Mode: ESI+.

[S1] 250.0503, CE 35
54.0006;36 132.8666;58 160.9671;100[C3H6KO3S+] 250.0509;86[C7H17KNO4S+ precursor]
Call: Composition C7H17KNO4S+; not identified further. This ion alone may not settle the call. (p = 0.98). RT = 20.2 min

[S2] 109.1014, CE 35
61.8892;9 67.0550;68[C5H7+] 81.0706;25[C6H9+] 107.0866;10 109.1016;100[C8H13+ precursor]
Call: Composition C8H13+; not identified further. (p = 0.99). RT = 20.1 min

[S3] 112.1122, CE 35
67.0550;5[C5H7+] 70.0657;1 93.0706;1 95.0608;19 95.0860;56[C7H11+] 112.1124;100[C7H14N+ precursor]
Call: Composition C7H14N+; not identified further. (p = 1.00). RT = 20.0 min

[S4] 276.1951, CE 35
57.0708;7[C4H9+] 117.0083;2 152.0652;3 161.0969;6[C11H13O+] 163.1125;3 166.9545;3 177.1279;10[C12H17O+] 178.1234;3 182.9223;3 217.1593;5[C15H21O+] 233.1902;18[C16H25O+] 234.1853;100[C15H24NO+]
Call: Composition C17H26NO2+; not identified further. (p = 0.93). RT = 20.0 min.
Possible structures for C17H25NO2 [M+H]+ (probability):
CC(C)(C)c1cc(C2CC(=O)N2)cc(C(C)(C)C)c1O (in silico): 10%
3-(3,5-ditert-butyl-2-hydroxyphenyl)prop-2-enamide, CC(C)(C)c1cc(C=CC(N)=O)c(O)c(C(C)(C)C)c1: 3%
none of these: 87%

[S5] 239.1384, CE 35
52.9280;4 76.9433;4 93.9938;4[C4NO2+] 124.1125;5[C8H14N+] 148.1133;6[C10H14N+] 165.1391;26[C10H17N2+] 176.1073;9[C11H14NO+] 193.1336;100[C11H17N2O+] 212.1290;18[C11H18NO3+] 221.1292;6[C12H17N2O2+] 239.1398;19[C12H19N2O3+ precursor]
Call: Composition C12H19N2O3+; not identified further. Likely class: Carboxylic acids and derivatives. (p = 0.98). RT = 20.7 min.
Possible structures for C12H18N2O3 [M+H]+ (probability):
O=C(O)C1C2CNCC(C2)C2CCCC(=O)N21: 4%
2-amino-6-(2-formyl-5-methylpyrrol-1-yl)hexanoic acid, Cc1ccc(C=O)n1CCCCC(N)C(=O)O (in silico): 4%
O=C(O)C1CC2(CN1)CC1(CCCC1)NC2=O: 3%
none of these: 89%

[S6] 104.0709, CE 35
57.0179;16 58.0661;100[C3H8N+] 86.0607;29[C4H8NO+] 104.0715;47[C4H10NO2+ precursor]
Call: Composition C4H10NO2+; not identified further. (p = 0.96). RT = 19.4 min.
Possible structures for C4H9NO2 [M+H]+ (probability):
2-(dimethylamino)-2-hydroxyacetaldehyde, CN(C)C(O)C=O: 18%
Dimethylglycine, CN(C)CC(=O)O: 9%
N-methyl-2-oxopropan-1-amine oxide, CC(=O)C[NH+](C)[O-]: 8%
none of these: 65%

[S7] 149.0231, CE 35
59.9869;2 65.0394;3[C5H5+] 121.0286;23[C7H5O2+] 149.0234;100[C8H5O3+ precursor]
Call: Composition C8H5O3+; not identified further. (p = 0.94). RT = 21.0 min

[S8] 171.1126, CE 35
65.9944;1 72.0450;7[C3H6NO+] 83.0862;3[C6H11+] 89.0716;12[C3H9N2O+] 108.0812;1 114.0920;3 125.1075;72[C7H13N2+] 126.0916;4[C7H12NO+] 142.0864;2 153.1023;3 154.0867;5[C8H12NO2+] 154.0973;1 171.1128;100[C8H15N2O2+ precursor]
Call: Composition C8H15N2O2+; not identified further. (p = 0.99). RT = 20.8 min

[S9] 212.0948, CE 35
58.0661;1[C3H8N+] 72.0814;5[C4H10N+] 88.0766;1[C4H10NO+] 90.0919;12[C4H12NO+] 123.0113;9[C3H7O3S+] 168.0689;5[C5H14NO3S+] 212.0951;100[C7H18NO4S+ precursor]
Call: Composition C7H18NO4S+; not identified further. Likely class: Organic sulfonic acids and derivatives. (p = 1.00). RT = 20.6 min

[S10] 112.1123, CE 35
67.0550;6[C5H7+] 70.0657;1 93.0704;1 95.0609;22 95.0860;60[C7H11+] 112.1124;100[C7H14N+ precursor]
Call: Composition C7H14N+; not identified further. (p = 1.00). RT = 21.2 min

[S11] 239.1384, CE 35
52.0783;3 56.0506;4 101.8650;3 102.1252;4 113.9777;4 165.1392;17[C10H17N2+] 166.1233;5[C10H16NO+] 176.1073;4 193.1337;100[C11H17N2O+] 212.1287;16[C11H18NO3+] 239.1388;19[C12H19N2O3+ precursor]
Call: Composition C12H19N2O3+; not identified further. Likely class: Carboxylic acids and derivatives. (p = 0.98). RT = 19.5 min.
Possible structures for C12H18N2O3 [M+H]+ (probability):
O=C(O)C1C2CNCC(C2)C2CCCC(=O)N21: 4%
2-amino-6-(2-formyl-5-methylpyrrol-1-yl)hexanoic acid, Cc1ccc(C=O)n1CCCCC(N)C(=O)O (in silico): 4%
O=C(O)C1CC2(CN1)CC1(CCCC1)NC2=O: 3%
none of these: 89%

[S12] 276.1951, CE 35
57.0709;7[C4H9+] 114.8832;2 161.0964;4[C11H13O+] 177.1282;8[C12H17O+] 217.1584;4[C15H21O+] 233.1912;15[C16H25O+] 234.1854;100[C15H24NO+]
Call: Composition C17H26NO2+; not identified further. (p = 0.99). RT = 21.2 min

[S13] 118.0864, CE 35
58.0658;7[C3H8N+] 59.0738;5 75.8940;1 76.9336;1 94.9442;1 118.0865;100[C5H12NO2+ precursor]
Call: Composition C5H12NO2+; not identified further. (p = 1.00). RT = 21.3 min

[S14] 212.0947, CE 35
58.0661;1[C3H8N+] 59.0500;1[C3H7O+] 72.0815;4[C4H10N+] 88.0762;1[C4H10NO+] 90.0919;12[C4H12NO+] 123.0113;10[C3H7O3S+] 168.0689;4[C5H14NO3S+] 212.0951;100[C7H18NO4S+ precursor]
Call: Composition C7H18NO4S+; not identified further. Likely class: Organic sulfonic acids and derivatives. (p = 1.00). RT = 21.0 min

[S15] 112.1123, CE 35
67.0550;5[C5H7+] 70.0659;1 93.0703;1 95.0609;18 95.0860;57[C7H11+] 112.1124;100[C7H14N+ precursor]
Call: Composition C7H14N+; not identified further. (p = 1.00). RT = 20.4 min

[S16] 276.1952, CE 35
57.0709;10[C4H9+] 161.0960;3 177.1282;7[C12H17O+] 233.1900;16[C16H25O+] 234.1615;5 234.1852;100[C15H24NO+]
Call: Composition C17H26NO2+; not identified further. (p = 0.99). RT = 19.6 min

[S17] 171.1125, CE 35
72.0450;6[C3H6NO+] 79.1131;1 83.0862;2[C6H11+] 89.0716;10[C3H9N2O+] 100.8900;1 107.0859;1 108.0809;2 114.0918;3[C6H12NO+] 125.1075;60[C7H13N2+] 126.0914;3[C7H12NO+] 154.0865;4[C8H12NO2+] 171.1128;100[C8H15N2O2+ precursor]
Call: Composition C8H15N2O2+; not identified further. (p = 0.99). RT = 20.4 min

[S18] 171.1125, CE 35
72.0451;8[C3H6NO+] 83.0863;2 89.0714;12[C3H9N2O+] 114.0913;1 114.8475;1 125.1075;64[C7H13N2+] 126.0917;4[C7H12NO+] 142.0866;2 153.1029;1 154.0865;3[C8H12NO2+] 171.1129;100[C8H15N2O2+ precursor]
Call: Composition C8H15N2O2+; not identified further. (p = 0.99). RT = 20.0 min

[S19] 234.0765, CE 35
112.0735;17[C4H11NNaO+] 144.9931;100[C3H6NaO3S+] 234.0769;27[C7H17NNaO4S+ precursor]
Call: Ion C7H17NNaO4S+, likely [M+Na]+ of C7H17NO4S; structure open. Likely class: Organic sulfonic acids and derivatives. (p = 0.99). RT = 20.4 min.
Possible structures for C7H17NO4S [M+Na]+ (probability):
C[N+](C)(CCO)CCCS(=O)(=O)[O-]: 33%
none of these: 67%

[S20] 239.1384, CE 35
56.0503;5[C3H6N+] 148.1122;5[C10H14N+] 165.1394;16[C10H17N2+] 166.1235;10[C10H16NO+] 176.1075;8[C11H14NO+] 193.1337;100[C11H17N2O+] 194.1182;5[C11H16NO2+] 212.1294;15[C11H18NO3+] 239.1402;18[C12H19N2O3+ precursor]
Call: Composition C12H19N2O3+; not identified further. Likely class: Carboxylic acids and derivatives. (p = 0.98). RT = 19.9 min.
Possible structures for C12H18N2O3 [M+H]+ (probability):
O=C(O)C1C2CNCC(C2)C2CCCC(=O)N21: 4%
2-amino-6-(2-formyl-5-methylpyrrol-1-yl)hexanoic acid, Cc1ccc(C=O)n1CCCCC(N)C(=O)O (in silico): 4%
O=C(O)C1CC2(CN1)CC1(CCCC1)NC2=O: 3%
none of these: 89%

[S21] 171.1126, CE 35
72.0450;9[C3H6NO+] 77.9910;1 83.0858;2 89.0715;12[C3H9N2O+] 114.0920;3[C6H12NO+] 122.0461;1 125.1076;66[C7H13N2+] 126.0916;3[C7H12NO+] 140.9033;1 143.1181;1 153.1019;1 154.0860;4[C8H12NO2+] 166.0753;1 171.1129;100[C8H15N2O2+ precursor]
Call: Composition C8H15N2O2+; not identified further. (p = 0.99). RT = 19.6 min

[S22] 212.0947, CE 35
58.0661;1[C3H8N+] 59.0500;1[C3H7O+] 72.0815;4[C4H10N+] 88.0762;1[C4H10NO+] 90.0918;12[C4H12NO+] 123.0112;9[C3H7O3S+] 168.0689;4[C5H14NO3S+] 212.0951;100[C7H18NO4S+ precursor]
Call: Composition C7H18NO4S+; not identified further. Likely class: Organic sulfonic acids and derivatives. (p = 1.00). RT = 20.2 min

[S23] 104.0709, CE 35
58.0660;100[C3H8N+] 73.9135;31 86.0608;81[C4H8NO+] 104.0711;73[C4H10NO2+ precursor]
Call: Composition C4H10NO2+; not identified further. (p = 0.96). RT = 19.8 min.
Possible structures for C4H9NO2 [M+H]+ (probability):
1-amino-1-hydroxybutan-2-one, CCC(=O)C(N)O: 23%
N-(2-hydroxypropan-2-yl)formamide, CC(C)(O)NC=O: 5%
none of these: 72%

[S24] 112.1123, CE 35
67.0550;5[C5H7+] 70.0660;1 93.0704;2 95.0609;15 95.0860;59[C7H11+] 112.1124;100[C7H14N+ precursor]
Call: Composition C7H14N+; not identified further. (p = 1.00). RT = 19.6 min

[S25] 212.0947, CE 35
58.0661;1[C3H8N+] 59.0500;1[C3H7O+] 72.0814;4[C4H10N+] 88.0764;1[C4H10NO+] 90.0918;12[C4H12NO+] 123.0112;9[C3H7O3S+] 168.0689;5[C5H14NO3S+] 212.0950;100[C7H18NO4S+ precursor]
Call: Composition C7H18NO4S+; not identified further. Likely class: Organic sulfonic acids and derivatives. (p = 1.00). RT = 19.9 min

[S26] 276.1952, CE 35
57.0709;6[C4H9+] 177.1141;3 177.1280;8[C12H17O+] 188.8914;2 212.2085;3 233.1900;18[C16H25O+] 234.1500;3 234.1854;100[C15H24NO+] 257.9005;2
Call: Composition C17H26NO2+; not identified further. (p = 0.99). RT = 20.8 min

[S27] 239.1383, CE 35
82.1019;3 84.9023;4 116.1199;4 165.1393;14[C10H17N2+] 176.1077;10[C11H14NO+] 193.1337;100[C11H17N2O+] 212.1292;13[C11H18NO3+] 239.1382;22[C12H19N2O3+ precursor]
Call: Composition C12H19N2O3+; not identified further. Likely class: Carboxylic acids and derivatives. (p = 0.98). RT = 20.3 min.
Possible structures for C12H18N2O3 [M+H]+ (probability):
O=C(O)C1C2CNCC(C2)C2CCCC(=O)N21: 4%
2-amino-6-(2-formyl-5-methylpyrrol-1-yl)hexanoic acid, Cc1ccc(C=O)n1CCCCC(N)C(=O)O (in silico): 4%
O=C(O)C1CC2(CN1)CC1(CCCC1)NC2=O: 3%
none of these: 89%

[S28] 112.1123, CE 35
67.0550;8[C5H7+] 93.0704;1 95.0609;18 95.0860;61[C7H11+] 112.1124;100[C7H14N+ precursor]
Call: Composition C7H14N+; not identified further. (p = 1.00). RT = 20.8 min

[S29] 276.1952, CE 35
57.0708;6[C4H9+] 93.0179;2 112.0042;2 129.8304;2 133.9699;2 161.0965;4[C11H13O+] 177.1284;9[C12H17O+] 233.1900;19[C16H25O+] 234.1854;100[C15H24NO+]
Call: Composition C17H26NO2+; not identified further. (p = 0.99). RT = 20.4 min

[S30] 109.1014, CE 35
53.0035;11 67.0550;77[C5H7+] 81.0706;25[C6H9+] 87.0253;11 109.1014;100[C8H13+ precursor]
Call: Composition C8H13+; not identified further. (p = 0.99). RT = 19.7 min

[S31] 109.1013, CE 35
59.8976;10 67.0549;87[C5H7+] 79.0550;17[C6H7+] 81.0707;36[C6H9+] 92.9339;13 109.1011;100[C8H13+ precursor]
Call: Composition C8H13+; not identified further. (p = 1.00). RT = 20.9 min

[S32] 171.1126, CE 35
58.9180;1 64.9702;1 72.0451;7[C3H6NO+] 83.0863;2 89.0714;11[C3H9N2O+] 108.0814;2 114.0917;3[C6H12NO+] 125.1076;65[C7H13N2+] 126.0915;4[C7H12NO+] 142.0862;2 153.1022;2 154.0862;3[C8H12NO2+] 171.1128;100[C8H15N2O2+ precursor]
Call: Composition C8H15N2O2+; not identified further. (p = 0.99). RT = 21.1 min

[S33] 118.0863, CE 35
58.0659;6[C3H8N+] 59.0737;3 94.9440;1 100.0246;1 118.0865;100[C5H12NO2+ precursor]
Call: Composition C5H12NO2+; not identified further. Likely class: Carboxylic acids and derivatives. (p = 0.95). RT = 20.1 min

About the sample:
Species: Homo sapiens
Instrument: Thermo Q Exactive Orbitrap
Time: day 3
Treatment: IL-2 and IL-15 stimulation
Material: primary NK cells from blood
Data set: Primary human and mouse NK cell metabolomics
